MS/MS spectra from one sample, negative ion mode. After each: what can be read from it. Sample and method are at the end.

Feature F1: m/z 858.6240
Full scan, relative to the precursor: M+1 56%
{61.002: 85 | 78.958: 65 | 168.042: 48 | 279.233: 81 C18H31O2- | 281.249: 999 C18H33O2- | 309.280: 636 C20H37O2- | 703.241: 52 | 844.847: 52}
Annotation: C47H89NO10P-; most likely C46H88NO8P as [M+HCOO]-. No structure assigned. Confidence 0.94. Elutes at 666 s.

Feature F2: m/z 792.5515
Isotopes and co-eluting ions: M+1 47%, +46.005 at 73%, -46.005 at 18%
{60.999: 624 | 78.958: 376 | 140.011: 395 | 255.232: 758 | 269.248: 674 | 283.264: 999 | 302.188: 490 | 303.233: 882 C20H31O2- | 309.279: 666 | 329.248: 707}
Annotation: phosphatidylethanolamine; PE 40:5; C45H80NO8P; [M-H]-. Elutes at 647 s.

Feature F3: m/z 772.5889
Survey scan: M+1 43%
{61.000: 52 | 78.958: 125 | 168.043: 80 | 281.249: 999 C18H33O2- | 283.265: 350 C18H35O2- | 309.279: 53 | 673.678: 60 | 745.007: 44}
Annotation: C43H83NO8P-; most likely C43H84NO8P as [M-H]-. No structure assigned. Class: Glycerophospholipids. Confidence 0.97. Elutes at 676 s.
Possible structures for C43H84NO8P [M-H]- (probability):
- 0.07 PE-NMe2(18:1(11Z)/18:0), CCCCCCC=CCCCCCCCCCC(=O)OCC(COP(=O)(O)OCCN(C)C)OC(=O)CCCCCCCCCCCCCCCCC
- 0.04 CCCCCCCCC=CCCCCCCCC(=O)OC(COC(=O)CCCCCCCCCCCCCCCCC)COP(=O)([O-])OC[N+](C)(C)C
- 0.89 not listed

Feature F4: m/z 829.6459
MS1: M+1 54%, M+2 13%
{61.001: 208 | 78.958: 999 | 79.946: 93 | 117.959: 94 | 168.043: 805 C8H8O4-• | 631.038: 119 | 728.420: 115 | 769.625: 515 C44H86N2O6P- loss of C2H4O2 | 772.423: 110}
Annotation: Lipid: SM 40:2;O2 (C45H89N2O6P, [M+HCOO]-). Elutes at 680 s.

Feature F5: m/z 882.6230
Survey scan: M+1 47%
{303.233: 999 C20H31O2- | 311.296: 868 C20H39O2- | 313.252: 303 | 689.430: 327 C35H64NO10P-•}
Annotation: Lipid PC 40:4 (C48H88NO8P, [M+HCOO]-); chains and positions are not fixed. Confidence 0.93. Elutes at 678 s.

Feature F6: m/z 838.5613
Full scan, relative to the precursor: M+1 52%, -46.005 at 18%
{60.996: 381 | 60.999: 479 | 78.958: 325 | 152.995: 704 CH7NaO5P- | 162.882: 291 | 281.246: 468 C16H34NaO2- | 283.265: 680 C18H35O2- | 309.279: 999 C18H38NaO2- | 311.294: 484 | 713.094: 264}
Annotation: Ion formula C44H82NNaO10P-; adduct and structure open. Class: Glycerophospholipids. This ion alone may not settle the call. Confidence 0.96. Elutes at 679 s.

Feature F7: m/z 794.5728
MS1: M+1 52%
{61.002: 127 | 64.006: 112 | 71.924: 89 | 78.958: 92 | 124.074: 87 | 140.011: 113 C6H4O4-• | 283.264: 851 C18H35O2- | 302.185: 160 | 303.229: 89 | 331.265: 999 C22H35O2-}
Annotation: PE 18:0_22:4, C45H82NO8P, [M-H]-; phosphatidylethanolamine by its class-specific fragments. Elutes at 670 s.

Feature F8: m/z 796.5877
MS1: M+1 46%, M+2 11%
{57.082: 48 | 61.000: 94 | 78.934: 42 | 78.958: 63 | 96.934: 42 | 176.969: 45 | 210.946: 45 | 283.264: 473 | 305.249: 999 C20H33O2- | 757.679: 45}
Annotation: C45H83NO8P-; most likely C45H84NO8P as [M-H]-. No structure assigned. Confidence 0.96. Elutes at 655 s.
Possible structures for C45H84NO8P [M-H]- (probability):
- 0.22 CCCCCCCCC=CCC=CCC=CCCCC(=O)OC(COC(=O)CCCCCCCCCCCCCCCCC)COP(=O)(O)OCCN(C)C
- 0.06 CCCCCCCCC=CCC=CCC=CCCCC(=O)OCC(COP(=O)(O)OCCN(C)C)OC(=O)CCCCCCCCCCCCCCCCC
- 0.72 not listed

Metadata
Source: Mus musculus
Acquired on: Thermo Q Exactive HF-X Orbitrap
Genotype: p53 K316P mutant
Strain: C57BL/6J
Material: liver
Extract: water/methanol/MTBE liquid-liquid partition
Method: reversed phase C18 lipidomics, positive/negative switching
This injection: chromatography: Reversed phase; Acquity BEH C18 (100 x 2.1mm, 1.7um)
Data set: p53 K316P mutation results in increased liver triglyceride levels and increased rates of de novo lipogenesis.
